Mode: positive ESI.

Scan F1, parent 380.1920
large [over 30%] | 129.018 [C5H5O4+] 143.034 [C6H7O4+] 185.081 [C9H13O4+]
medium [10 to 30%] | 101.060 [C5H9O2+] 217.107 [C10H17O5+]
small [up to 10%] | 101.023 [C4H5O3+] 111.008 111.117 119.034 [C4H7O4+] 119.070 129.127 139.003 157.013 171.029 229.070 285.149 303.157 313.143 317.174 331.155 345.169 363.181
ID: Likely formula C16H26O9 ([M+NH4]+, ion C16H30NO9+). Class: Carboxylic acids and derivatives. Estimated probability 1.00. Observed at 516 s.

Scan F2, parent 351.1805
large [over 30%] | 119.086 [C9H11+] 133.102 [C10H13+] 145.101 [C11H13+] 157.101 [C12H13+] 159.117 [C12H15+] 171.117 [C13H15+] 185.096 [C13H13O+] 185.133 [C14H17+] 199.112 [C14H15O+] 213.127 [C15H17O+] 217.123 [C14H17O2+] 227.107 231.102 [C14H15O3+] 231.137 [C15H19O2+] 241.122 [C16H17O2+] 245.153 [C16H21O2+] 259.133 [C16H19O3+] 273.148 [C17H21O3+] 291.159 [C17H23O4+] 301.143 [C18H21O4+] 319.154 [C18H23O5+] 351.180 [C19H27O6+ (precursor)]
ID: The ion is C19H27O6+. Estimated probability 1.00. Observed at 520 s.

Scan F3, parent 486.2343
large [over 30%] | 115.075 [C6H11O2+] 327.123 359.149 [C20H23O6+] 377.160 [C20H25O7+] 405.151 437.180 [C22H29O9+]
medium [10 to 30%] | 89.060 [C4H9O2+] 97.065 [C6H9O+] 107.085 [C8H11+] 133.086 [C6H13O3+] 239.148 [C10H23O6+] 271.133 285.112 299.127 317.138 331.155 345.133 387.138 391.175 [C21H27O7+] 419.161 419.208 447.347
ID: Likely formula C23H32O10 ([M+NH4]+, ion C23H36NO10+). Estimated probability 0.94. Observed at 530 s.

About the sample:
Species named by the depositors: Coral reef
Run details: material: seawater exudate (dissolved organic matter); setting: coral reef, Mo'orea (mesocosm incubation)
Dataset: IIN - Coral Reef Metabolites Moorea
